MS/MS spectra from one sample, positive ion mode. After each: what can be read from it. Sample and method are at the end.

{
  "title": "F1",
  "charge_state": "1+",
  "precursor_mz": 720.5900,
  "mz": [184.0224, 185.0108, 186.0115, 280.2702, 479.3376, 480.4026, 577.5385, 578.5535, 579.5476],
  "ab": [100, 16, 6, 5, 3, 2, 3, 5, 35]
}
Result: No annotation. Eluted at 2774 s.

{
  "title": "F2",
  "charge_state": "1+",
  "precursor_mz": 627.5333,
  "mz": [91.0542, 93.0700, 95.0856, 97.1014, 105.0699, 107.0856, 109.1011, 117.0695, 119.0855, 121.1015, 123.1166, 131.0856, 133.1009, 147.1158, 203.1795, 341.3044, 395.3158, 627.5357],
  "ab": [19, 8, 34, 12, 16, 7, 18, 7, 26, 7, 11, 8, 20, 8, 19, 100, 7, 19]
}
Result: Ion C41H71O4+, likely [M+H-H2O]+ of C41H72O5; structure open. Confidence 0.93. Eluted at 2776 s.
Peaks:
91.0542 = C7H7+
93.0700 = C7H9+
95.0856 = C7H11+
97.1014 = C7H13+
105.0699 = C8H9+
107.0856 = C8H11+
109.1011 = C8H13+
117.0695 = C9H9+
119.0855 = C9H11+
121.1015 = C9H13+
123.1166 = C9H15+
131.0856 = C10H11+
133.1009 = C10H13+
147.1158 = C11H15+
203.1795 = C15H23+
341.3044 = C21H41O3+
395.3158 = C24H43O4+
627.5357 = C41H71O4+ precursor

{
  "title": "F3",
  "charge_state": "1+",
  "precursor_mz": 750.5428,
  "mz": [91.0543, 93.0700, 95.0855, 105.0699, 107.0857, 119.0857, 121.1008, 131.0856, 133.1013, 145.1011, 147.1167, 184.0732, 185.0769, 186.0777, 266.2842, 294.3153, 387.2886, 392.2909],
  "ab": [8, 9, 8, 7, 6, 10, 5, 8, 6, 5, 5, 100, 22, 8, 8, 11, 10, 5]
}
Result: Ion formula C43H77NO7P+; adduct and structure open. Class: Glycerophospholipids. Confidence 0.95. Eluted at 2777 s.
Peaks:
91.0543 = C7H7+
93.0700 = C7H9+
95.0855 = C7H11+
105.0699 = C8H9+
107.0857 = C8H11+
119.0857 = C9H11+
121.1008 = C9H13+
131.0856 = C10H11+
133.1013 = C10H13+
145.1011 = C11H13+
147.1167 = C11H15+
184.0732 = C5H15NO4P+
266.2842 = C18H36N+
294.3153 = C20H40N+
387.2886 = C25H39O3+
392.2909 = C20H43NO4P+

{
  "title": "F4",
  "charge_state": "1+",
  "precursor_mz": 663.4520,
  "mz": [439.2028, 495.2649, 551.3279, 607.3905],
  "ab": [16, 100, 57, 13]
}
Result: C42H63O4P, seen as [M+H]+. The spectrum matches Tris(2,4-di-tert-butylphenyl)phosphate, CC(C)(C)c1cc(C(C)(C)C)ccc1OP(=O)(Oc1ccc(C(C)(C)C)cc1C(C)(C)C)Oc1ccc(C(C)(C)C)cc1C(C)(C)C (MSI level 2). Eluted at 2806 s.
Peaks:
439.2028 = C26H32O4P+
495.2649 = C30H40O4P+
551.3279 = C34H48O4P+
607.3905 = C38H56O4P+ (loss of C4H8)

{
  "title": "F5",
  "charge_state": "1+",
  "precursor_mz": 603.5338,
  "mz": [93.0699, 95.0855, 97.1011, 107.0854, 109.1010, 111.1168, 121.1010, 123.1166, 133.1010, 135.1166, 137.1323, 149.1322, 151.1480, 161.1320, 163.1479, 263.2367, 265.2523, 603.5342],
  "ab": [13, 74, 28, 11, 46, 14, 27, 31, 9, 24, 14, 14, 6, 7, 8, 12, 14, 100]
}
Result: Ion C39H71O4+, likely [M+H-H2O]+ of C39H72O5; structure open. Confidence 0.92. Eluted at 2814 s.
Peaks:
93.0699 = C7H9+
95.0855 = C7H11+
97.1011 = C7H13+
107.0854 = C8H11+
109.1010 = C8H13+
111.1168 = C8H15+
121.1010 = C9H13+
123.1166 = C9H15+
133.1010 = C10H13+
135.1166 = C10H15+
137.1323 = C10H17+
149.1322 = C11H17+
151.1480 = C11H19+
161.1320 = C12H17+
163.1479 = C12H19+
263.2367 = C18H31O+
265.2523 = C18H33O+
603.5342 = C39H71O4+ precursor

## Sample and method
Sample origin: Homo sapiens
Instrument: LTQ Orbitrap Velos
Preparation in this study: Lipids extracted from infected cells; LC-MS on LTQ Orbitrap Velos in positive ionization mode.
Treatment: icSARS-CoV delta ORF6 mutant infection
Time: 12 h post-infection
Dose: MOI 5
Material: cells
Method: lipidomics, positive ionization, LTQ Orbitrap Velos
Strain: 2B4
Data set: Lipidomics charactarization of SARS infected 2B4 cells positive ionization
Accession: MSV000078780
